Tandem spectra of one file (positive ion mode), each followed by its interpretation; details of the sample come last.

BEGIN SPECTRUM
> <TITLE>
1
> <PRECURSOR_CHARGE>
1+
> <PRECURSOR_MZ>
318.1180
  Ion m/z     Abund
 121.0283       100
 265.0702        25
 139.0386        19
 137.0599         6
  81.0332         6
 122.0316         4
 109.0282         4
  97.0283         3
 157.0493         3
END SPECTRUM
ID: Ion C13H20NO8+, likely [M+NH4]+ of C13H16O8; structure open. Estimated probability 0.93. Observed at 221 s.
Annotated peaks: m/z 81.0332 C5H5O+; m/z 121.0283 C7H5O2+ loss of C6H15NO6; m/z 137.0599 C8H9O2+ loss of C5H11NO6; m/z 139.0386 C7H7O3+ loss of C6H13NO5; m/z 265.0702 C13H13O6+ loss of 2 H2O + NH3

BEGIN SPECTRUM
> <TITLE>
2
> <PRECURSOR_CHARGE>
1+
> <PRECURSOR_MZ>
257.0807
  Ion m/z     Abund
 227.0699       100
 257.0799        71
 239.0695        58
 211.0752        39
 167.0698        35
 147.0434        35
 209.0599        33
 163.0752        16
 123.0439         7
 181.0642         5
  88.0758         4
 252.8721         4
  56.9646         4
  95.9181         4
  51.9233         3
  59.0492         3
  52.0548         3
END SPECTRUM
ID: Ion C15H13O4+, likely [M+H]+ of C15H12O4; structure open. Estimated probability 0.98. Observed at 233 s.
Candidates for C15H12O4 [M+H]+, with the chance of each: 8-hydroxy-1-(hydroxymethyl)-3-methylxanthen-9-one, Cc1cc(CO)c2c(=O)c3c(O)cccc3oc2c1: 0.09; Oc1cc2c(c3c1OCO3)-c1c(O)cccc1CC2: 0.05; Aloe emodin anthrone, O=C1c2c(O)cccc2Cc2cc(CO)cc(O)c21: 0.04; none of these: 0.82
Annotated peaks: m/z 123.0439 C7H7O2+ loss of C8H6O2; m/z 147.0434 C9H7O2+ loss of C6H6O2; m/z 181.0642 C13H9O+ loss of C2H4O3; m/z 209.0599 C14H9O2+ loss of CH4O2; m/z 211.0752 C14H11O2+ loss of CH2O2; m/z 227.0699 C14H11O3+ loss of CH2O; m/z 239.0695 C15H11O3+ loss of H2O; m/z 257.0799 C15H13O4+ precursor

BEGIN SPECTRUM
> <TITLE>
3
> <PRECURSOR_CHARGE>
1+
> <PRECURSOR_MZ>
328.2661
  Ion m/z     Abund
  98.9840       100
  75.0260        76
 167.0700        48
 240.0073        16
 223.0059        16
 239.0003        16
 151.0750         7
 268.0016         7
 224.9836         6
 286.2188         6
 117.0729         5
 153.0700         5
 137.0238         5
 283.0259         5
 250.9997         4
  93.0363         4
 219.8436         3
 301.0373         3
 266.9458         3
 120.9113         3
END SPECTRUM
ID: No confident match or formula. Observed at 244 s.

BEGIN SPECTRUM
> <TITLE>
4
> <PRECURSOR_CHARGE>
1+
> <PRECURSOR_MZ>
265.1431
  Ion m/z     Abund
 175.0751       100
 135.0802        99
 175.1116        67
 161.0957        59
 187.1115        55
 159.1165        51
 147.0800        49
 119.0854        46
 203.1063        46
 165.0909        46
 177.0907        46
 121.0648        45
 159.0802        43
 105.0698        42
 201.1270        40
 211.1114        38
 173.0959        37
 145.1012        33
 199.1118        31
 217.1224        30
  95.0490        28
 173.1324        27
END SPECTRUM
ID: Ion formula C15H21O4+; adduct and structure open. Estimated probability 1.00. Observed at 249 s.
Annotated peaks: m/z 95.0490 C6H7O+ loss of C9H14O3; m/z 105.0698 C8H9+ loss of C7H12O4; m/z 119.0854 C9H11+ loss of C6H10O4; m/z 121.0648 C8H9O+ loss of C7H12O3; m/z 135.0802 C9H11O+ loss of C6H10O3; m/z 145.1012 C11H13+ loss of C4H8O4; m/z 147.0800 C10H11O+ loss of C5H10O3; m/z 159.0802 C11H11O+ loss of C4H10O3; m/z 159.1165 C12H15+ loss of C3H6O4; m/z 161.0957 C11H13O+ loss of C4H8O3; m/z 165.0909 C10H13O2+ loss of C5H8O2; m/z 173.0959 C12H13O+ loss of C3H8O3; m/z 173.1324 C13H17+ loss of C2H4O4; m/z 175.0751 C11H11O2+ loss of C4H10O2; m/z 175.1116 C12H15O+ loss of C3H6O3; m/z 177.0907 C11H13O2+ loss of C4H8O2; m/z 187.1115 C13H15O+ loss of C2H6O3; m/z 199.1118 C14H15O+ loss of CH6O3; m/z 201.1270 C14H17O+ loss of CH2O2 + H2O; m/z 203.1063 C13H15O2+ loss of C2H6O2; m/z 211.1114 C15H15O+ loss of 3 H2O; m/z 217.1224 C14H17O2+ loss of CH4O2

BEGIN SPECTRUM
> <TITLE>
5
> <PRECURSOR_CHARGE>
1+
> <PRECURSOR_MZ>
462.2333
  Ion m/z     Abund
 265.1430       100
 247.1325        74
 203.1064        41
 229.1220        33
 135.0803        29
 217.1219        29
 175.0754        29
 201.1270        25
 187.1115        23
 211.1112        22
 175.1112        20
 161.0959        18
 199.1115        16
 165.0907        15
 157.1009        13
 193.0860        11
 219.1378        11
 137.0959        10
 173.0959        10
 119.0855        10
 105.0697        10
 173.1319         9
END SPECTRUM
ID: Ion C21H36NO10+, likely [M+NH4]+ of C21H32O10; structure open. Class: Prenol lipids. Estimated probability 0.98. Observed at 253 s.
Candidates for C21H32O10 [M+NH4]+, with the chance of each: dihydrophaseic acid 4-O-glucoside, CC(C=CC1(O)C2(C)COC1(C)CC(OC1OC(CO)C(O)C(O)C1O)C2)=CC(=O)O: 0.27; CC1C2(OC3OC(CO)C(O)C(O)C3O)CC34CC(=O)OC3(CC(O)C4C)C1(C)CO2: 0.05; none of these: 0.68
Annotated peaks: m/z 105.0697 C8H9+; m/z 119.0855 C9H11+; m/z 135.0803 C9H11O+; m/z 137.0959 C9H13O+; m/z 157.1009 C12H13+; m/z 161.0959 C11H13O+; m/z 165.0907 C10H13O2+; m/z 173.0959 C12H13O+; m/z 173.1319 C13H17+; m/z 175.0754 C11H11O2+; m/z 175.1112 C12H15O+; m/z 187.1115 C13H15O+; m/z 193.0860 C11H13O3+; m/z 199.1115 C14H15O+; m/z 201.1270 C14H17O+; m/z 203.1064 C13H15O2+; m/z 211.1112 C15H15O+; m/z 217.1219 C14H17O2+; m/z 219.1378 C14H19O2+; m/z 229.1220 C15H17O2+; m/z 247.1325 C15H19O3+; m/z 265.1430 C15H21O4+ loss of C6H15NO6

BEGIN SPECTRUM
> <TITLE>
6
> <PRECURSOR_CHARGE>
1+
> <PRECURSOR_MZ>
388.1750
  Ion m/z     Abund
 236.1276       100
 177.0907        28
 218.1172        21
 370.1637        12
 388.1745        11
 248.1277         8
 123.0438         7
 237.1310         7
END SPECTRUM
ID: Ion C21H26NO6+, likely [M+H]+ of C21H25NO6; structure open. Estimated probability 0.89. Observed at 254 s.
Annotated peaks: m/z 123.0438 C7H7O2+; m/z 177.0907 C11H13O2+; m/z 218.1172 C13H16NO2+ loss of C8H10O4; m/z 236.1276 C13H18NO3+ loss of C8H8O3; m/z 248.1277 C14H18NO3+ loss of C7H8O3; m/z 370.1637 C21H24NO5+ loss of H2O; m/z 388.1745 C21H26NO6+ precursor

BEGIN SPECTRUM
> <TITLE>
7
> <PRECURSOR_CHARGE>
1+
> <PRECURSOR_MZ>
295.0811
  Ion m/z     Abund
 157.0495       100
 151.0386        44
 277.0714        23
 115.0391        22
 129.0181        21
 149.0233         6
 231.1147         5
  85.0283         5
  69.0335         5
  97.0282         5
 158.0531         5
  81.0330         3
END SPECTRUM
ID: Best ion formula, uncertain: C14H15O7+. Estimated probability 0.89. Observed at 258 s.
Annotated peaks: m/z 69.0335 C4H5O+; m/z 85.0283 C4H5O2+; m/z 97.0282 C5H5O2+ loss of C9H10O5; m/z 115.0391 C5H7O3+ loss of C9H8O4; m/z 129.0181 C5H5O4+ loss of C9H10O3; m/z 149.0233 C8H5O3+ loss of C6H10O4; m/z 151.0386 C8H7O3+ loss of C6H8O4; m/z 157.0495 C7H9O4+ loss of C7H6O3; m/z 277.0714 C14H13O6+ loss of H2O

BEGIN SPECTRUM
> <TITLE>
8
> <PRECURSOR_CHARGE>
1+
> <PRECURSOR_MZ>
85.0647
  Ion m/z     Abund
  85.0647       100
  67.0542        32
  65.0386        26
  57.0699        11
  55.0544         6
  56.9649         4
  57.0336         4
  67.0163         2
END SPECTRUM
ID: Ion formula C5H9O+; adduct and structure open. Estimated probability 1.00. Observed at 259 s.
Annotated peaks: m/z 55.0544 C4H7+ loss of CH2O; m/z 57.0336 C3H5O+ loss of C2H4; m/z 57.0699 C4H9+ loss of CO; m/z 67.0542 C5H7+ loss of H2O; m/z 85.0647 C5H9O+ precursor

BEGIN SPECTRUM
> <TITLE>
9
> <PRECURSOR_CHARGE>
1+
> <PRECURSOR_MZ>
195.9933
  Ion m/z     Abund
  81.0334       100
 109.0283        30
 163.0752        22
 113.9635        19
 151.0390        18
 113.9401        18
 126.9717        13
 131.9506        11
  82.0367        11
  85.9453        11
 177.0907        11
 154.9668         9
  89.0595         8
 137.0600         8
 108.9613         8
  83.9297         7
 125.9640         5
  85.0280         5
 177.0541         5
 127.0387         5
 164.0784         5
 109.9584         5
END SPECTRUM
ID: Unknown. Observed at 270 s.

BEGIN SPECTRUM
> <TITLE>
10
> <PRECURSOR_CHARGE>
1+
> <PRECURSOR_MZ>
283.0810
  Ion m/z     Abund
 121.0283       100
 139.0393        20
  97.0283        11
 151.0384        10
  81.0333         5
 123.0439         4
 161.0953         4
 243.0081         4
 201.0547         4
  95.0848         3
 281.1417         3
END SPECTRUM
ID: Ion formula C13H15O7+; adduct and structure open. Estimated probability 0.98. Observed at 273 s.
Annotated peaks: m/z 81.0333 C5H5O+; m/z 97.0283 C5H5O2+ loss of C8H10O5; m/z 121.0283 C7H5O2+ loss of C6H10O5; m/z 123.0439 C7H7O2+ loss of C6H8O5; m/z 139.0393 C7H7O3+ loss of C6H8O4; m/z 151.0384 C8H7O3+ loss of C5H8O4; m/z 161.0953 C11H13O+ loss of C2H2O6

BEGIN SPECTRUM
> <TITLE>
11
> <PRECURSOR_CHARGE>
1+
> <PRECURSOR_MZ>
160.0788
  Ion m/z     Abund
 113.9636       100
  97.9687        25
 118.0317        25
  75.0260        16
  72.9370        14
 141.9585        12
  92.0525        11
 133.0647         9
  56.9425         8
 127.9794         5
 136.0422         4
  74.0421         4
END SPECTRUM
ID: Not annotated. Observed at 276 s.

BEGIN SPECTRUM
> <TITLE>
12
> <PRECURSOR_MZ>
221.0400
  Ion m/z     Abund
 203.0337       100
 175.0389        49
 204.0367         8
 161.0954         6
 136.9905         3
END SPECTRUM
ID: Not annotated. Observed at 278 s.

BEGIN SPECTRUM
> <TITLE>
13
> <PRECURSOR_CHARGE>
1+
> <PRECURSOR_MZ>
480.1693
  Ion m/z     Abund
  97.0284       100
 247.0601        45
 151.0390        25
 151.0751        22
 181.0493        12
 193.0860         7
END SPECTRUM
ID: Ion C19H30NO13+, likely [M+NH4]+ of C19H26O13; structure open. Class: Tannins. Estimated probability 0.96. Observed at 279 s.
Candidates for C19H26O13 [M+NH4]+, with the chance of each: COc1cc(C(=O)OCC2(O)COC(OCC3OC(O)C(O)C(O)C3O)C2O)ccc1O: 0.12; none of these: 0.88
Annotated peaks: m/z 97.0284 C5H5O2+; m/z 151.0390 C8H7O3+; m/z 151.0751 C9H11O2+; m/z 181.0493 C9H9O4+; m/z 193.0860 C11H13O3+; m/z 247.0601 C13H11O5+

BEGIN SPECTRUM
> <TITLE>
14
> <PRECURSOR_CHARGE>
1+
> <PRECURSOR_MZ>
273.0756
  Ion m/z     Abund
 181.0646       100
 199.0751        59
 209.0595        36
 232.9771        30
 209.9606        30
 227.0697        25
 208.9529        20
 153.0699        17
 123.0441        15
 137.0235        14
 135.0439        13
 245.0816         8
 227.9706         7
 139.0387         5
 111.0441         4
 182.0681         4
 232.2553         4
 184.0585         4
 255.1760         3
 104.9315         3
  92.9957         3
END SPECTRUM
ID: Ion C15H13O5+, likely [M+H]+ of C15H12O5; structure open. Estimated probability 0.96. Observed at 280 s.
Annotated peaks: m/z 111.0441 C6H7O2+ loss of C9H6O3; m/z 123.0441 C7H7O2+ loss of C8H6O3; m/z 135.0439 C8H7O2+ loss of C7H6O3; m/z 137.0235 C7H5O3+ loss of C8H8O2; m/z 139.0387 C7H7O3+ loss of C8H6O2; m/z 153.0699 C12H9+ loss of C3H4O5; m/z 181.0646 C13H9O+ loss of C2H4O4; m/z 199.0751 C13H11O2+ loss of C2H2O3; m/z 209.0595 C14H9O2+ loss of CH2O2 + H2O; m/z 227.0697 C14H11O3+ loss of CH2O2; m/z 245.0816 C14H13O4+ loss of CO

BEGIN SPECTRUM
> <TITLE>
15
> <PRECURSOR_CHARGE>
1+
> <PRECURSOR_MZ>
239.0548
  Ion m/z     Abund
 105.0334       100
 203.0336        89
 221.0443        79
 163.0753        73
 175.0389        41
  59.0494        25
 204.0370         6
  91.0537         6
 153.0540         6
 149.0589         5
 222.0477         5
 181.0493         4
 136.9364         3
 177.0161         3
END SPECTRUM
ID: Ion C11H11O6+, likely [M+H]+ of C11H10O6; structure open. Estimated probability 0.95. Observed at 285 s.
Annotated peaks: m/z 59.0494 C3H7O+ loss of C8H4O5; m/z 91.0537 C7H7+ loss of C4H4O6; m/z 105.0334 C7H5O+ loss of C4H6O5; m/z 149.0589 C9H9O2+ loss of C2H2O4; m/z 153.0540 C8H9O3+ loss of C3H2O3; m/z 175.0389 C10H7O3+ loss of CH2O2 + H2O; m/z 181.0493 C9H9O4+ loss of C2H2O2; m/z 203.0336 C11H7O4+ loss of 2 H2O; m/z 221.0443 C11H9O5+ loss of H2O

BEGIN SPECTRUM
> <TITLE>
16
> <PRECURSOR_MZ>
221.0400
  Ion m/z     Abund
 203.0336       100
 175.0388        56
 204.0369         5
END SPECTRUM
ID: Unknown. Observed at 289 s.

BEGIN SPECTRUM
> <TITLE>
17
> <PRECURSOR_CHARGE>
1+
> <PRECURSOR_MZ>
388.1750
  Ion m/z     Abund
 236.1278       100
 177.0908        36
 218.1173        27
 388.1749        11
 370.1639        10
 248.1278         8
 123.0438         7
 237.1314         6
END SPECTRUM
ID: Ion C21H26NO6+, likely [M+H]+ of C21H25NO6; structure open. Estimated probability 0.89. Observed at 293 s.
Annotated peaks: m/z 123.0438 C7H7O2+; m/z 177.0908 C11H13O2+; m/z 218.1173 C13H16NO2+ loss of C8H10O4; m/z 236.1278 C13H18NO3+ loss of C8H8O3; m/z 248.1278 C14H18NO3+ loss of C7H8O3; m/z 370.1639 C21H24NO5+ loss of H2O; m/z 388.1749 C21H26NO6+ precursor

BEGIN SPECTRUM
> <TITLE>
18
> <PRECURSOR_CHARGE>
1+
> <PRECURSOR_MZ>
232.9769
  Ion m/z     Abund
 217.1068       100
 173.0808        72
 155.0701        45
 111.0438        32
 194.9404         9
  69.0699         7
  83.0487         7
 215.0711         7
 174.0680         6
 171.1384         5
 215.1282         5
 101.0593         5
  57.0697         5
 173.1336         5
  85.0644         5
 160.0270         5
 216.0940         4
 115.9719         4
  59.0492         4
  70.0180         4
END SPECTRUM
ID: Not annotated. Observed at 298 s.

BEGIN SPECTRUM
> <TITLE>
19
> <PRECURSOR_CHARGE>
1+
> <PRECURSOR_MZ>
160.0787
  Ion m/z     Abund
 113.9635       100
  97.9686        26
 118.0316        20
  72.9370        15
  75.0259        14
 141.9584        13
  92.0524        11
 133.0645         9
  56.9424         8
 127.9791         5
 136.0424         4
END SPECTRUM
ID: Unassigned. Observed at 298 s.

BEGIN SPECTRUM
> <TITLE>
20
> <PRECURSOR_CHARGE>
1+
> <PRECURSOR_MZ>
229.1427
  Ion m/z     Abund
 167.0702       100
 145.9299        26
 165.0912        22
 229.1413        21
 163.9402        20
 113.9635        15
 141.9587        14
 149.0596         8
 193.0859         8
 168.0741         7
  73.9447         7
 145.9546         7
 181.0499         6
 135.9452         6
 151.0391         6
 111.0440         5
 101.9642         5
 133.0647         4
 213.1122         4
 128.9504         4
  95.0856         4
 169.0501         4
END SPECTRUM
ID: Ion formula C12H21O4+; adduct and structure open. This ion alone may not settle the call. Estimated probability 0.92. Observed at 302 s.
Annotated peaks: m/z 95.0856 C7H11+ loss of C5H10O4; m/z 111.0440 C6H7O2+ loss of C6H14O2; m/z 133.0647 C9H9O+ loss of C3H12O3; m/z 149.0596 C9H9O2+ loss of C3H12O2; m/z 165.0912 C10H13O2+ loss of C2H8O2; m/z 167.0702 C9H11O3+ loss of C3H10O; m/z 213.1122 C11H17O4+ loss of CH4; m/z 229.1413 C12H21O4+ precursor

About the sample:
Listed for the study as a whole: Bacteria, Fungi
Mass spectrometer: Q Exactive Plus
Run details: extract: 50% methanol soak; material: wood shavings extract; method: reverse phase LC-MS/MS, Q Exactive Plus
Study: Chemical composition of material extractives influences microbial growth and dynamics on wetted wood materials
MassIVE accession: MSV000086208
